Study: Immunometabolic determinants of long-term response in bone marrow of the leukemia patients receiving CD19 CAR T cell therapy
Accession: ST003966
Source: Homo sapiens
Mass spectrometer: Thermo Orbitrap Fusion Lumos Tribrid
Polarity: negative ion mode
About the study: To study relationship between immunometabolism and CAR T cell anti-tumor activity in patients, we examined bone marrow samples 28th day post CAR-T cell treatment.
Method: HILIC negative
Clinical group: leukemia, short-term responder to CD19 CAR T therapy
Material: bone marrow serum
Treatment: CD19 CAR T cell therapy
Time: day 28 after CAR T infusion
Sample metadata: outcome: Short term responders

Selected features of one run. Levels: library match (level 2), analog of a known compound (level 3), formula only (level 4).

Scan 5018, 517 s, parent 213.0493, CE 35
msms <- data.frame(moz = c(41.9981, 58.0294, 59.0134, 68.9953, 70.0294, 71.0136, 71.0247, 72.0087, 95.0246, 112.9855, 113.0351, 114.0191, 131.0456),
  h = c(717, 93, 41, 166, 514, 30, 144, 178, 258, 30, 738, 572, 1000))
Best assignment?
Ion C6H10N2NaO5-, likely [M-H+HCOONa]- of C5H10N2O3; structure open. Another ion of the same compound would help confirm this.
Peak assignments: 131.0456 = C4H7N2O3- (C2H3NaO2 lost) | 114.0191 = C4H4NO3- (C2H6NNaO2 lost) | 113.0351 = C4H5N2O2- | 95.0246 = C4H3N2O- | 72.0087 = C2H2NO2- | 71.0247 = C2H3N2O- | 70.0294 = C3H4NO- | 68.9953 = CH2NaO2- | 59.0134 = C2H3O2- | 58.0294 = C2H4NO- | 41.9981 = CNO-

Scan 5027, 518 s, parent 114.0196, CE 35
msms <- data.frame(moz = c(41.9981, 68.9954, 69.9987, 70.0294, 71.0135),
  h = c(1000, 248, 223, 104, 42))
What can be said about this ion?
Ion C4H4NO3-, likely [M-H]- of C4H5NO3; structure open.
Peak assignments: 71.0135 = C3H3O2- (HNCO lost) | 70.0294 = C3H4NO- (CO2 lost) | 41.9981 = CNO- (C3H4O2 lost)
Candidates for C4H5NO3 [M-H]-, with the chance of each: 4-oxoazetidine-2-carboxylic acid, O=C1CC(C(=O)O)N1 (15%) | not listed (85%)

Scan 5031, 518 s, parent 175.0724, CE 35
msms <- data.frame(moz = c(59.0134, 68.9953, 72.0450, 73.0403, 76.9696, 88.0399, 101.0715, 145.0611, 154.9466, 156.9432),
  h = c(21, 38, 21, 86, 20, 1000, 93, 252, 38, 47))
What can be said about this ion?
Ion C6H11N2O4-, likely [M-H]- of C6H12N2O4; structure open. Likely class: Carboxylic acids and derivatives.
Peak assignments: 145.0611 = C5H9N2O3- (CH2O lost) | 101.0715 = C4H9N2O- (C2H2O3 lost) | 88.0399 = C3H6NO2- (C3H5NO2 lost) | 73.0403 = C2H5N2O-
Candidates for C6H12N2O4 [M-H]-, with the chance of each: H-ser-ala-oh, CC(NC(=O)C(N)CO)C(=O)O (47%) | not listed (53%)

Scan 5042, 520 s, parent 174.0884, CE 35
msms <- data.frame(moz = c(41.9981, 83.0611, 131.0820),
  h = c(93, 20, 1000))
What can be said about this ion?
Ion formula C6H12N3O3-; adduct and structure open. Likely class: Carboxylic acids and derivatives.
Peak assignments: 131.0820 = C5H11N2O2- (HNCO lost) | 41.9981 = CNO-

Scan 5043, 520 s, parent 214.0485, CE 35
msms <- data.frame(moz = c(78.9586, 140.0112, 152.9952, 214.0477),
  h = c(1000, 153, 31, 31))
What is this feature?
Ion formula C5H13NO6P-; adduct and structure open. Likely class: Glycerophospholipids.
Peak assignments: 214.0477 = precursor | 140.0112 = C2H7NO4P- (C3H6O2 lost) | 78.9586 = O3P-

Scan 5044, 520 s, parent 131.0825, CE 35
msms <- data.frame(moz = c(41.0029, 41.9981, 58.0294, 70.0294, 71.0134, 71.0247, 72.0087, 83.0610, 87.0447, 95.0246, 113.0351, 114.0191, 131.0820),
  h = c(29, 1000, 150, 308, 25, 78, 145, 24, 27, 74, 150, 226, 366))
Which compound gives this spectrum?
Ion C5H11N2O2-, likely [M-H]- of C5H12N2O2; structure open.
Peak assignments: 131.0820 = precursor | 72.0087 = C2H2NO2- (C3H9N lost) | 71.0247 = C2H3N2O- (C3H8O lost) | 70.0294 = C3H4NO- (C2H7NO lost) | 58.0294 = C2H4NO- (C3H7NO lost) | 41.9981 = CNO- (C4H11NO lost)
Candidates for C5H12N2O2 [M-H]-, with the chance of each: Ornithine, NCCCC(N)C(=O)O (25%) | not listed (75%)

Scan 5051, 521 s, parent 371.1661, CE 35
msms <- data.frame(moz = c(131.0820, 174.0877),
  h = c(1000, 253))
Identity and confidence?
Ion formula C12H24N6NaO6-; adduct and structure open. Another ion of the same compound would help confirm this.
Peak assignments: 174.0877 = C6H12N3O3- | 131.0820 = C5H11N2O2-

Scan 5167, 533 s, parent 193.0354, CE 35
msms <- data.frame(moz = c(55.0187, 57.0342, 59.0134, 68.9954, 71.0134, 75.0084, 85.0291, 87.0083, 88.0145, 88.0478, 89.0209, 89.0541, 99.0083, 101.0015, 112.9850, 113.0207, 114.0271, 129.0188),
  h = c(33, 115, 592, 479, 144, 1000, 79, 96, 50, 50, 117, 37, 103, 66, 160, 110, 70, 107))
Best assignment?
Ion C6H9O7-, likely [M-H]- of C6H10O7; structure open.
Peak assignments: 129.0188 = C5H5O4- (CH2O2 + H2O lost) | 99.0083 = C4H3O3- (C2H6O4 lost) | 87.0083 = C3H3O3- | 85.0291 = C4H5O2- | 75.0084 = C2H3O3- | 71.0134 = C3H3O2- | 59.0134 = C2H3O2- | 57.0342 = C3H5O-

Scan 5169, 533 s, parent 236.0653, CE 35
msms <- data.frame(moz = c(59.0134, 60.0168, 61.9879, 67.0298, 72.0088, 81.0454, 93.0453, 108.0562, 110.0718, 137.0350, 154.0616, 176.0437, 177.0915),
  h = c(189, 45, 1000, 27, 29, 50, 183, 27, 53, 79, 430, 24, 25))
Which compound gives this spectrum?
Ion formula C8H11N3NaO4-; adduct and structure open. Another ion of the same compound would help confirm this.
Peak assignments: 154.0616 = C6H8N3O2- (C2H3NaO2 lost) | 137.0350 = C6H5N2O2- (C2H6NNaO2 lost) | 110.0718 = C5H8N3- | 93.0453 = C5H5N2- | 81.0454 = C4H5N2- | 59.0134 = C2H3O2-

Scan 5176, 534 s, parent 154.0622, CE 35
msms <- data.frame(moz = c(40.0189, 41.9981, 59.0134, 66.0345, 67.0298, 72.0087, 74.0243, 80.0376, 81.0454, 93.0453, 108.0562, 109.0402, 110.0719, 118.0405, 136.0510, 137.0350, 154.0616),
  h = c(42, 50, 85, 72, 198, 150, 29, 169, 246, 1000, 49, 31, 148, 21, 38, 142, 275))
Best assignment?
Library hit: histidine; C6H9N3O2; [M-H]-; NC(Cc1cnc[nH]1)C(=O)O. Possibly an in-source product of 5169.
Peak assignments: 154.0616 = precursor | 137.0350 = C6H5N2O2- (NH3 lost) | 136.0510 = C6H6N3O- (H2O lost) | 118.0405 = C6H4N3- (2 H2O lost) | 110.0719 = C5H8N3- (CO2 lost) | 109.0402 = C5H5N2O- (CH3NO lost) | 108.0562 = C5H6N3- (CH2O2 lost) | 93.0453 = C5H5N2- (CH3NO2 lost) | 81.0454 = C4H5N2- (*Cc1cnc[nH]1) | 80.0376 = C4H4N2-• | 74.0243 = C2H4NO2- glycinate | 72.0087 = C2H2NO2- (C4H6N2 lost) | 67.0298 = C3H3N2- (C3H5NO2 lost) | 66.0345 = C4H4N- (C2H4N2O2 lost)

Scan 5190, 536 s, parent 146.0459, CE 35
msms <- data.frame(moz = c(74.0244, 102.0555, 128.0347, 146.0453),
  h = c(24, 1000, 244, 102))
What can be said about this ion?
Ion formula C5H8NO4-; adduct and structure open. Likely class: Carboxylic acids and derivatives.
Peak assignments: 146.0453 = precursor | 128.0347 = C5H6NO3- (H2O lost) | 102.0555 = C4H8NO2- (CO2 lost)

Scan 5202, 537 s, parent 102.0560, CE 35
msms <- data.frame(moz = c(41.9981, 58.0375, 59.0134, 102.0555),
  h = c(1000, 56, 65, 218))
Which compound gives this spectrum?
Ion formula C4H8NO2-; adduct and structure open. May be an in-source fragment.
Peak assignments: 102.0555 = precursor | 59.0134 = C2H3O2- (C2H5N lost) | 41.9981 = CNO- (C3H8O lost)

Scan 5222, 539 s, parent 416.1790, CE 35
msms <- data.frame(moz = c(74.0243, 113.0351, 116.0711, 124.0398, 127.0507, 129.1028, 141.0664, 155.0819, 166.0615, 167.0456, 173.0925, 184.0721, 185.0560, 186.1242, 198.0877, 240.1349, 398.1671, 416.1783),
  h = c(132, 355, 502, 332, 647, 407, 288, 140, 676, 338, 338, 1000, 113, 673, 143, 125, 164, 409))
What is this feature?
Ion C16H26N5O8-, likely [M-H]- of C16H27N5O8; structure open. Likely class: Polypeptides.
Peak assignments: 416.1783 = precursor | 398.1671 = C16H24N5O7- (H2O lost) | 240.1349 = C11H18N3O3- | 198.0877 = C8H12N3O3- | 186.1242 = C8H16N3O2- | 185.0560 = C7H9N2O4- | 184.0721 = C7H10N3O3- | 173.0925 = C7H13N2O3- | 167.0456 = C7H7N2O3- | 166.0615 = C7H8N3O2- | 155.0819 = C7H11N2O2- | 141.0664 = C6H9N2O2- | 129.1028 = C6H13N2O- | 127.0507 = C5H7N2O2- | 124.0398 = C6H6NO2- | 116.0711 = C5H10NO2- | 113.0351 = C4H5N2O2- | 74.0243 = C2H4NO2-
Candidates for C16H27N5O8 [M-H]-, with the chance of each: CC(C)C(NC(=O)CNC(=O)CNC(=O)CNC(=O)C(N)CCC(=O)O)C(=O)O (in silico) (14%) | not listed (86%)

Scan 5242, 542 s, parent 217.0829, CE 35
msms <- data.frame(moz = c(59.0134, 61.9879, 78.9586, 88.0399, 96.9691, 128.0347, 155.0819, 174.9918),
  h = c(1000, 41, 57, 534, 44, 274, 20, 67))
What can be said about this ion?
Ion formula C8H13N2O5-; adduct and structure open. Likely class: Carboxylic acids and derivatives.
Peak assignments: 128.0347 = C5H6NO3- (C3H7NO2 lost) | 88.0399 = C3H6NO2- | 59.0134 = C2H3O2-

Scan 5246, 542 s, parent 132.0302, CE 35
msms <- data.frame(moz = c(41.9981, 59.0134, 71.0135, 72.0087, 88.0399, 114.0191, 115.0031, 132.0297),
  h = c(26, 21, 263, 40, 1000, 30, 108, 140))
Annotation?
[M-H]- of C4H7NO4: Aspartic acid, NC(CC(=O)O)C(=O)O. Likely class: Carboxylic acids and derivatives.
Peak assignments: 132.0297 = precursor | 115.0031 = C4H3O4- (NH3 lost) | 88.0399 = C3H6NO2- (CO2 lost) | 72.0087 = C2H2NO2- (C2H4O2 lost) | 71.0135 = C3H3O2- (CH3NO2 lost)
Candidates for C4H7NO4 [M-H]-, with the chance of each: Aspartic acid, NC(CC(=O)O)C(=O)O (97%) | not listed (3%)

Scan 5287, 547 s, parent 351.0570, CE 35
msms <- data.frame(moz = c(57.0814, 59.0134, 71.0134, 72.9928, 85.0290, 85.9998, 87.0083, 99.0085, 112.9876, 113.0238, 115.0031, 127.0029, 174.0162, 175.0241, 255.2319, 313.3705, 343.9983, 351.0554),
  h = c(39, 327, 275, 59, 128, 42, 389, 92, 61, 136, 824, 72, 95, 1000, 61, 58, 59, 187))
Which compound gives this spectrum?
Ion formula C12H15O12-; adduct and structure open. Likely class: Dihydrofurans.
Peak assignments: 351.0554 = precursor | 175.0241 = C6H7O6- | 127.0029 = C5H3O4- | 115.0031 = C4H3O4- | 113.0238 = C5H5O3- | 112.9876 = C4HO4- | 99.0085 = C4H3O3- | 87.0083 = C3H3O3- | 85.0290 = C4H5O2- | 72.9928 = C2HO3- | 71.0134 = C3H3O2- | 59.0134 = C2H3O2-

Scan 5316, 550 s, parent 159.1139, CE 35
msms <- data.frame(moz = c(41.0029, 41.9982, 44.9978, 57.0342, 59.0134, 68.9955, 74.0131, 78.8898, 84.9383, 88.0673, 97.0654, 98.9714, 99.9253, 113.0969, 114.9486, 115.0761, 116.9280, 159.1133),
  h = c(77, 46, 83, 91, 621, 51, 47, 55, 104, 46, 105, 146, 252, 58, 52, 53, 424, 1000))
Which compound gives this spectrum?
Ion C7H15N2O2-, likely [M-H]- of C7H16N2O2; structure open.
Peak assignments: 159.1133 = precursor | 115.0761 = C6H11O2- (CH4N2 lost) | 97.0654 = C6H9O- (CH6N2O lost) | 59.0134 = C2H3O2- | 57.0342 = C3H5O- | 44.9978 = CHO2- | 41.9982 = CNO- | 41.0029 = C2HO-

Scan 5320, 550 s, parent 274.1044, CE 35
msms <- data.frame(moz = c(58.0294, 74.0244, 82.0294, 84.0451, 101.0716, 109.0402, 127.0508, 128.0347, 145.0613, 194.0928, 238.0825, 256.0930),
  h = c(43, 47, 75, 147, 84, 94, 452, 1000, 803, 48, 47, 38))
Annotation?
Ion formula C10H16N3O6-; adduct and structure open. Likely class: Carboxylic acids and derivatives.
Peak assignments: 238.0825 = C10H12N3O4- (2 H2O lost) | 194.0928 = C9H12N3O2- (CH4O4 lost) | 145.0613 = C5H9N2O3- | 128.0347 = C5H6NO3- | 127.0508 = C5H7N2O2- | 109.0402 = C5H5N2O- | 101.0716 = C4H9N2O- | 84.0451 = C4H6NO- | 82.0294 = C4H4NO- | 74.0244 = C2H4NO2- | 58.0294 = C2H4NO-

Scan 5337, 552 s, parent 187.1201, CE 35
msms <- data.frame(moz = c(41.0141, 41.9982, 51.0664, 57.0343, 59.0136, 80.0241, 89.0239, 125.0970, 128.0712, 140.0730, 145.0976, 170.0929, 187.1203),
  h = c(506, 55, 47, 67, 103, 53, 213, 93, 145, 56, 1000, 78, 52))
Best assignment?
Ion formula C7H15N4O2-; adduct and structure open. Likely class: Carboxylic acids and derivatives.
Peak assignments: 187.1203 = precursor | 170.0929 = C7H12N3O2- (NH3 lost) | 145.0976 = C6H13N2O2- (CH2N2 lost) | 128.0712 = C6H10NO2- (CH5N3 lost) | 80.0241 = C3H2N3- | 59.0136 = C2H3O2- | 57.0343 = C3H5O- | 41.9982 = CNO-

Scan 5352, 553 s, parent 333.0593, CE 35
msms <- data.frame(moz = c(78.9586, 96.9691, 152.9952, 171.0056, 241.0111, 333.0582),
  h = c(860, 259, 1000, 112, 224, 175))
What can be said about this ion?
Ion C9H18O11P-, likely [M-H]- of C9H19O11P; structure open.
Peak assignments: 333.0582 = precursor | 241.0111 = C6H10O8P- (C3H8O3 lost) | 171.0056 = C3H8O6P- | 152.9952 = C3H6O5P- | 96.9691 = H2O4P- | 78.9586 = O3P-
Candidates for C9H19O11P [M-H]-, with the chance of each: Glycerylphosphoinositol, O=P(O)(OCC(O)CO)OC1C(O)C(O)C(O)C(O)C1O (38%) | O=P(O)(OCC(O)CO)OC1OC(CO)C(O)C(O)C1O (5%) | O=P(O)(OC(CO)CO)OC1C(O)C(O)C(O)C(O)C1O (in silico) (3%) | not listed (54%)

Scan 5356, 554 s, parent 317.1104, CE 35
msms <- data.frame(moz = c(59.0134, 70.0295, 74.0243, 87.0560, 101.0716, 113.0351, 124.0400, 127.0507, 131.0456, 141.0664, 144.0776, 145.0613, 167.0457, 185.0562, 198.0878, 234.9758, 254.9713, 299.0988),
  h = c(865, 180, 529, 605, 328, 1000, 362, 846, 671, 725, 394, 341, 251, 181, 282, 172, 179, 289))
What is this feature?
Ion C11H17N4O7-, likely [M-H]- of C11H18N4O7; structure open.
Peak assignments: 299.0988 = C11H15N4O6- (H2O lost) | 198.0878 = C8H12N3O3- | 185.0562 = C7H9N2O4- | 167.0457 = C7H7N2O3- | 145.0613 = C5H9N2O3- | 144.0776 = C5H10N3O2- | 141.0664 = C6H9N2O2- | 131.0456 = C4H7N2O3- | 127.0507 = C5H7N2O2- | 124.0400 = C6H6NO2- | 113.0351 = C4H5N2O2- | 101.0716 = C4H9N2O- | 87.0560 = C3H7N2O- | 74.0243 = C2H4NO2- | 70.0295 = C3H4NO- | 59.0134 = C2H3O2-
Candidates for C11H18N4O7 [M-H]-, with the chance of each: NC(CCC(=O)O)C(=O)NCC(=O)NCC(=O)NCC(=O)O (in silico) (15%) | not listed (85%)

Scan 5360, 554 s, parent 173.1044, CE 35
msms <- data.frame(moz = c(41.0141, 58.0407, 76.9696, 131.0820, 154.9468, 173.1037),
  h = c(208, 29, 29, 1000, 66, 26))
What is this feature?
Ion formula C6H13N4O2-; adduct and structure open. Likely class: Carboxylic acids and derivatives.
Peak assignments: 173.1037 = precursor | 131.0820 = C5H11N2O2- (CH2N2 lost)

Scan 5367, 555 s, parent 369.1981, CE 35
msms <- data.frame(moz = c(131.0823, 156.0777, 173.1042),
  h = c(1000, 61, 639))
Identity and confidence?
Ion formula C12H26N8NaO4-; adduct and structure open. Another ion of the same compound would help confirm this.
Peak assignments: 156.0777 = C6H10N3O2- | 131.0823 = C5H11N2O2-

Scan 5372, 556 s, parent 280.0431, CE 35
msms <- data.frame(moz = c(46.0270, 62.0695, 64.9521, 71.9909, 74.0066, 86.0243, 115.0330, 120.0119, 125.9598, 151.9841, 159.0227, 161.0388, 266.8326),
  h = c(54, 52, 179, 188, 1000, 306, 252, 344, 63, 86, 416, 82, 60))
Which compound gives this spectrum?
Ion formula C8H14N3O4S2-; adduct and structure open. Likely class: Carboxylic acids and derivatives.
Peak assignments: 161.0388 = C5H9N2O2S- | 159.0227 = C5H7N2O2S- | 151.9841 = C3H6NO2S2- | 120.0119 = C3H6NO2S- | 115.0330 = C4H7N2S- | 86.0243 = C3H4NO2- | 74.0066 = C2H4NS- | 71.9909 = C2H2NS- | 64.9521 = HS2-

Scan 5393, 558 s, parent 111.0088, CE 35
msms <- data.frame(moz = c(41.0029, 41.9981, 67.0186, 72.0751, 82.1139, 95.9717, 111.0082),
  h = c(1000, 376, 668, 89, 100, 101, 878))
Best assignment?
Ion formula C5H3O3-; adduct and structure open. May be an in-source fragment.
Peak assignments: 111.0082 = precursor | 67.0186 = C4H3O- (CO2 lost) | 41.0029 = C2HO- (C3H2O2 lost)

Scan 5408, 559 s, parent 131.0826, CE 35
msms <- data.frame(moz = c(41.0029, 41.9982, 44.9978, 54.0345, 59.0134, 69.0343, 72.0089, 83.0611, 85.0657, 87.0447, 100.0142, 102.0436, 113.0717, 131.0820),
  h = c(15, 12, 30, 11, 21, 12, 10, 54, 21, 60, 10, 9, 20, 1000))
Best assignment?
Ion formula C5H11N2O2-; adduct and structure open.
Peak assignments: 131.0820 = precursor | 113.0717 = C5H9N2O- (H2O lost) | 87.0447 = C4H7O2- (CH4N2 lost) | 83.0611 = C4H7N2- (CH4O2 lost) | 72.0089 = C2H2NO2- (C3H9N lost) | 69.0343 = C4H5O- (CH6N2O lost) | 59.0134 = C2H3O2- (C3H8N2 lost) | 54.0345 = C3H4N- (C2H7NO2 lost) | 44.9978 = CHO2- (C4H10N2 lost) | 41.9982 = CNO- (C4H11NO lost) | 41.0029 = C2HO- (C3H10N2O lost)

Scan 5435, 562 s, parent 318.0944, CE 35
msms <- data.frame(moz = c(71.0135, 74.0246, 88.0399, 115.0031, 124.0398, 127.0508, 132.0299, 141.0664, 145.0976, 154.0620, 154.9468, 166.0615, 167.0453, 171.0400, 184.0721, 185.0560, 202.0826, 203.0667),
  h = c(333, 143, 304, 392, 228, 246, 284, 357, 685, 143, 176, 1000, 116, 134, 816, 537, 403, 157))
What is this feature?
Ion C11H16N3O8-, likely [M-H]- of C11H17N3O8; structure open.
Peak assignments: 203.0667 = C7H11N2O5- | 202.0826 = C7H12N3O4- | 185.0560 = C7H9N2O4- | 184.0721 = C7H10N3O3- | 171.0400 = C6H7N2O4- | 167.0453 = C7H7N2O3- | 166.0615 = C7H8N3O2- | 154.0620 = C6H8N3O2- | 145.0976 = C6H13N2O2- | 141.0664 = C6H9N2O2- | 132.0299 = C4H6NO4- | 127.0508 = C5H7N2O2- | 124.0398 = C6H6NO2- | 115.0031 = C4H3O4- | 88.0399 = C3H6NO2- | 74.0246 = C2H4NO2- | 71.0135 = C3H3O2-
Candidates for C11H17N3O8 [M-H]-, with the chance of each: Glu-Gly-Asp, NC(CCC(=O)O)C(=O)NCC(=O)NC(CC(=O)O)C(=O)O (50%) | not listed (50%)

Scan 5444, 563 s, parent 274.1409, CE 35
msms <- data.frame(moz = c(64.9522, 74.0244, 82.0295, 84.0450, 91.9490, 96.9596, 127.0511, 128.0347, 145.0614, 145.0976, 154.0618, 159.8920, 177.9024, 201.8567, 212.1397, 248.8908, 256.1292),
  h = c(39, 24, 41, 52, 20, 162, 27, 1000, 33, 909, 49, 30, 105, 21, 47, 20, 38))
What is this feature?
Ion formula C11H20N3O5-; adduct and structure open.
Peak assignments: 212.1397 = C10H18N3O2- (CH2O3 lost) | 154.0618 = C6H8N3O2- | 145.0976 = C6H13N2O2- | 128.0347 = C5H6NO3- | 84.0450 = C4H6NO- | 82.0295 = C4H4NO-

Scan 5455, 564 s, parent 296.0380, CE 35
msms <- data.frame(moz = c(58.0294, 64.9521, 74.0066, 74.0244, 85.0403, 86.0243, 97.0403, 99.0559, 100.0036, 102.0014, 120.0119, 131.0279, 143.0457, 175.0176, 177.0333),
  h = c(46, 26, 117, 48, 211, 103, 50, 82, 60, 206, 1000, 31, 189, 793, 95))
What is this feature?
C8H15N3O5S2, [M-H]-: Cystinylglycine or an isomer (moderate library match). NC(CSSCC(N)C(=O)NCC(=O)O)C(=O)O. Belongs to Organic acids and derivatives > Carboxylic acids and derivatives.
Peak assignments: 177.0333 = C5H9N2O3S- | 175.0176 = C5H7N2O3S- | 143.0457 = C5H7N2O3- | 120.0119 = C3H6NO2S- | 102.0014 = C3H4NOS- | 100.0036 = C3H2NO3- | 97.0403 = C4H5N2O- | 86.0243 = C3H4NO2- | 85.0403 = C3H5N2O- | 74.0066 = C2H4NS-
